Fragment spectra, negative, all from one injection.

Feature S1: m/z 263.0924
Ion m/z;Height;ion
123.045;70;C7H7O2-
151.040;551;C8H7O3-
167.035;110;C8H7O4- loss of C6H8O
195.030;977;C9H7O5- loss of C5H8
263.093;1000;precursor
Annotation: Likely formula C14H16O5 ([M-H]-, ion C14H15O5-).

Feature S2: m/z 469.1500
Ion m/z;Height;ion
117.020;113;C4H5O4-
281.155;39;C19H21O2-
310.121;215;C19H18O4-•
325.144;38;C20H21O4-
342.111;132;C19H18O6-•
369.134;226;C21H21O6-
379.192;67;
469.151;1000;precursor
Annotation: Tentative composition C25H25O9-.

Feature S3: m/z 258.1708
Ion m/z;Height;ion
74.025;1000;C2H4NO2-
116.035;147;C4H6NO3-
130.051;300;C5H8NO3-
258.171;156;precursor
Annotation: Likely formula C13H25NO4 ([M-H]-, ion C13H24NO4-). Likely class: Carboxylic acids and derivatives.
Candidates for C13H25NO4 [M-H]-, with the chance of each: 11% 3-hydroxyundecanoyl glycine, CCCCCCCCC(O)CC(=O)NCC(=O)O (in silico); 89% something else

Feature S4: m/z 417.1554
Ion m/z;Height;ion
68.998;97;C3HO2-
117.019;44;C4H5O4-
273.150;47;C17H21O3-
417.154;1000;precursor
Annotation: Ion formula C22H25O8-; adduct and structure open.

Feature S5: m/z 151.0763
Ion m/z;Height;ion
95.050;68;C6H7O- loss of C3H4O
109.066;242;C7H9O- loss of C2H2O
122.037;378;C7H6O2-•
123.045;65;C7H7O2- loss of C2H4
133.066;367;C9H9O- loss of H2O
136.053;83;C8H8O2-•
151.077;1000;precursor
Annotation: Ion formula C9H11O2-; adduct and structure open. Likely class: Organooxygen compounds.

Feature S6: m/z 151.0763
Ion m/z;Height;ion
95.050;58;C6H7O- loss of C3H4O
109.066;221;C7H9O- loss of C2H2O
122.037;390;C7H6O2-•
123.045;62;C7H7O2- loss of C2H4
133.066;378;C9H9O- loss of H2O
136.053;70;C8H8O2-•
151.077;1000;precursor
Annotation: Ion formula C9H11O2-; adduct and structure open. Likely class: Organooxygen compounds.

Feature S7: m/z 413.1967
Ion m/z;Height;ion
87.008;18;C3H3O3-
113.024;46;C5H5O3-
123.045;114;C7H7O2-
153.056;14;C8H9O3-
311.165;11;C20H23O3-
353.176;18;C22H25O4- loss of C2H4O2
369.160;34;
369.215;46;
371.186;43;C22H27O5- loss of C2H2O
395.187;27;C24H27O5- loss of H2O
413.197;1000;precursor
Annotation: Ion formula C24H29O6-; adduct and structure open.

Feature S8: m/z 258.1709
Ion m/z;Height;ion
74.025;1000;C2H4NO2-
116.035;374;C4H6NO3-
130.051;817;C5H8NO3-
258.171;407;precursor
Annotation: Likely formula C13H25NO4 ([M-H]-, ion C13H24NO4-). Likely class: Carboxylic acids and derivatives.
Candidates for C13H25NO4 [M-H]-, with the chance of each: 11% 3-hydroxyundecanoyl glycine, CCCCCCCCC(O)CC(=O)NCC(=O)O (in silico); 89% something else

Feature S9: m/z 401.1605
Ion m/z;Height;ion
151.076;149;C9H11O2-
195.066;654;C10H11O4-
401.159;1000;precursor
Annotation: Likely formula C22H26O7 ([M-H]-, ion C22H25O7-). Likely class: Depsides and depsidones.

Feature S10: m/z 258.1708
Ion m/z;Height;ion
74.025;1000;C2H4NO2-
116.035;371;C4H6NO3-
130.051;783;C5H8NO3-
258.171;451;precursor
Annotation: Likely formula C13H25NO4 ([M-H]-, ion C13H24NO4-). Likely class: Carboxylic acids and derivatives.
Candidates for C13H25NO4 [M-H]-, with the chance of each: 11% 3-hydroxyundecanoyl glycine, CCCCCCCCC(O)CC(=O)NCC(=O)O (in silico); 89% something else

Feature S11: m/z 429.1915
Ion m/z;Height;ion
59.014;22;
164.048;53;
165.056;27;C9H9O3-
181.051;101;C9H9O4-
182.059;90;C9H10O4-•
183.066;25;C9H11O4-
297.186;51;C20H25O2-
325.181;40;C21H25O3-
351.160;36;C22H23O4- loss of C2H6O3
357.208;621;C22H29O4- loss of C2O3
369.171;47;C22H25O5- loss of C2H4O2
385.203;29;C23H29O5- loss of CO2
411.181;28;C24H27O6- loss of H2O
429.192;1000;precursor
Annotation: Ion formula C24H29O7-; adduct and structure open.

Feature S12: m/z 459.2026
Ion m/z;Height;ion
71.014;8;C3H3O2-
73.029;39;C3H5O2-
117.019;134;C4H5O4-
239.144;9;C17H19O-
282.164;12;
297.186;43;C20H25O2-
299.166;12;C19H23O3-
314.152;6;
315.194;6;
341.175;47;
341.214;19;
353.212;44;C23H29O3-
441.192;155;C25H29O7- loss of H2O
459.203;1000;precursor
Annotation: Likely formula C25H32O8 ([M-H]-, ion C25H31O8-). Likely class: Steroids and steroid derivatives.
Candidates for C25H32O8 [M-H]-, with the chance of each: 29% CC12C=CC(=O)C=C1CCC1C2C(O)CC2(C)C1CCC2(OC(=O)CCC(=O)O)C(=O)CO; 11% Prednisolone hemisuccinate, CC12C=CC(=O)C=C1CCC1C2C(O)CC2(C)C1CCC2(O)C(=O)COC(=O)CCC(=O)O; 60% something else

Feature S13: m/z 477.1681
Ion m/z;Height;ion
379.191;123;C24H27O4- loss of CH3ClO3
423.182;57;C25H27O6- loss of H3ClO
441.192;359;C25H29O7- loss of HCl
477.167;1000;precursor
Annotation: Ion formula C25H30ClO7-; adduct and structure open.

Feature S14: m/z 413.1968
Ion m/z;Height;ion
123.045;88;C7H7O2-
353.176;39;C22H25O4- loss of C2H4O2
369.165;34;
371.187;145;C22H27O5- loss of C2H2O
413.197;1000;precursor
Annotation: Ion formula C24H29O6-; adduct and structure open.

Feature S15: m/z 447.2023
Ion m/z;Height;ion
281.191;145;C20H25O-
313.217;95;C21H29O2-
343.192;172;C21H27O4-
375.219;137;C22H31O5- loss of C2O3
407.208;569;
447.201;1000;precursor
Annotation: Likely formula C24H32O8 ([M-H]-, ion C24H31O8-).
Candidates for C24H32O8 [M-H]-, with the chance of each: 16% 6-Hydroxychrolactomycin, C=C1C(=O)C2(OC)C(=O)OC34CC(C)C(C(=O)O)=CC3CCCC(C)C(O)C(C)C1OC24; 84% something else

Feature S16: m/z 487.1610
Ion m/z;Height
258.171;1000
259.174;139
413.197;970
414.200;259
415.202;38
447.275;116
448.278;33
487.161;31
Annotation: Not annotated.

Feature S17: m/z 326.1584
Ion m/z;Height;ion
258.171;1000;C13H24NO4- loss of CHNaO2
259.174;139;
326.158;44;precursor
Annotation: Likely formula C13H25NO4 ([M-H+HCOONa]-, ion C14H25NNaO6-). Another ion of the same compound would help confirm this.

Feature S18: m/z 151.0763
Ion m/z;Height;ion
95.050;109;C6H7O- loss of C3H4O
109.066;335;C7H9O- loss of C2H2O
122.037;564;C7H6O2-•
123.045;86;C7H7O2- loss of C2H4
133.066;404;C9H9O- loss of H2O
136.053;146;C8H8O2-•
151.077;1000;precursor
Annotation: Ion formula C9H11O2-; adduct and structure open. Likely class: Organooxygen compounds.

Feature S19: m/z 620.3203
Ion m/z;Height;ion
78.959;266;O3P-
111.082;79;C7H11O-
165.129;573;C11H17O-
171.103;1000;C9H15O3-
227.129;109;C12H19O4-
620.321;312;precursor
Annotation: Likely formula C29H52NO11P ([M-H]-, ion C29H51NO11P-).

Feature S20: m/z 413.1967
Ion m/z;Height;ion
87.009;12;C3H3O3-
113.024;14;C5H5O3-
123.045;27;C7H7O2-
351.199;10;
353.176;14;C22H25O4- loss of C2H4O2
369.169;9;
369.210;57;
371.186;60;C22H27O5- loss of C2H2O
395.186;20;C24H27O5- loss of H2O
413.197;1000;precursor
Annotation: Ion formula C24H29O6-; adduct and structure open.

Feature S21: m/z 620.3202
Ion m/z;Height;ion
165.128;536;C11H17O-
171.102;716;C9H15O3-
209.118;44;C12H17O3-
227.129;84;C12H19O4-
241.145;44;C13H21O4-
561.247;54;C26H42O11P- loss of C3H9N
620.321;1000;precursor
Annotation: Likely formula C29H52NO11P ([M-H]-, ion C29H51NO11P-).

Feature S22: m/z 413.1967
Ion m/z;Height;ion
123.045;81;C7H7O2-
353.176;35;C22H25O4- loss of C2H4O2
371.187;153;C22H27O5- loss of C2H2O
413.198;1000;precursor
Annotation: Ion formula C24H29O6-; adduct and structure open.

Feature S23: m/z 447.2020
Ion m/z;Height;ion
208.074;69;C11H12O4-•
281.191;372;C20H25O-
297.186;73;C20H25O2-
313.217;340;C21H29O2-
343.191;64;C21H27O4-
361.202;68;C21H29O5- loss of C3H2O3
375.218;202;C22H31O5- loss of C2O3
447.203;1000;precursor
Annotation: Likely formula C24H32O8 ([M-H]-, ion C24H31O8-).

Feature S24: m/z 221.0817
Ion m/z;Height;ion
121.030;67;C7H5O2-
134.037;24;
177.092;365;C11H13O2- loss of CO2
203.072;288;C12H11O3- loss of H2O
221.082;1000;precursor
Annotation: Likely formula C12H14O4 ([M-H]-, ion C12H13O4-).

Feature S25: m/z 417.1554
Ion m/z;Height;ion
68.998;109;C3HO2-
117.019;47;C4H5O4-
273.150;50;C17H21O3-
317.140;36;C18H21O5-
329.176;32;C20H25O4- loss of C2O4
417.155;1000;precursor
Annotation: Ion formula C22H25O8-; adduct and structure open.

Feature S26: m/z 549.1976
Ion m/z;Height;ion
73.029;138;C3H5O2-
117.019;894;C4H5O4-
359.187;442;C21H27O5-
503.193;1000;C26H31O10- loss of CH2O2
549.197;350;precursor
Annotation: Ion formula C27H33O12-; adduct and structure open.

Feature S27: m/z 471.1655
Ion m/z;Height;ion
73.029;52;C3H5O2-
87.009;82;C3H3O3-
109.030;177;C6H5O2-
117.019;324;C4H5O4-
181.014;249;C8H5O5-
327.160;147;C20H23O4-
355.154;69;
383.187;198;C23H27O5- loss of C2O4
427.176;314;C24H27O7- loss of CO2
471.166;1000;precursor
Annotation: Tentative composition C25H27O9-.

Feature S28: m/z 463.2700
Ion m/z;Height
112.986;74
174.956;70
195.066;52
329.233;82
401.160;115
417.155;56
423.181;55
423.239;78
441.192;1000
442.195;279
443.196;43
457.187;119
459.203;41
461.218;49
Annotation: Unassigned.

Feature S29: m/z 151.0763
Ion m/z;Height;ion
95.050;64;C6H7O- loss of C3H4O
109.066;229;C7H9O- loss of C2H2O
122.037;378;C7H6O2-•
123.045;61;C7H7O2- loss of C2H4
133.066;373;C9H9O- loss of H2O
136.053;74;C8H8O2-•
151.077;1000;precursor
Annotation: Ion formula C9H11O2-; adduct and structure open. Likely class: Organooxygen compounds.

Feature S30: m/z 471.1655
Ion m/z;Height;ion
73.029;31;C3H5O2-
117.020;201;C4H5O4-
253.123;18;C17H17O2-
283.171;47;C19H23O2-
299.165;29;C19H23O3-
327.160;113;C20H23O4-
371.150;49;C21H23O6-
383.187;89;C23H27O5- loss of C2O4
427.177;112;C24H27O7- loss of CO2
443.173;29;
471.166;1000;precursor
Annotation: Ion formula C25H27O9-; adduct and structure open.

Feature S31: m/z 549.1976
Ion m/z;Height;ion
73.029;147;C3H5O2-
117.019;917;C4H5O4-
359.186;419;C21H27O5-
503.193;1000;C26H31O10- loss of CH2O2
549.198;415;precursor
Annotation: Ion formula C27H33O12-; adduct and structure open.

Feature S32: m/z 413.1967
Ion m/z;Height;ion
87.009;26;C3H3O3-
123.045;96;C7H7O2-
353.176;33;C22H25O4- loss of C2H4O2
369.166;33;
371.187;151;C22H27O5- loss of C2H2O
413.198;1000;precursor
Annotation: Ion formula C24H29O6-; adduct and structure open.

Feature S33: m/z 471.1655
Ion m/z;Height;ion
71.014;104;C3H3O2-
73.029;349;C3H5O2-
83.050;150;C5H7O-
117.019;1000;C4H5O4-
253.124;274;C17H17O2-
327.160;518;C20H23O4-
383.188;87;
427.175;98;C24H27O7- loss of CO2
471.166;533;precursor
Annotation: Tentative composition C25H27O9-.
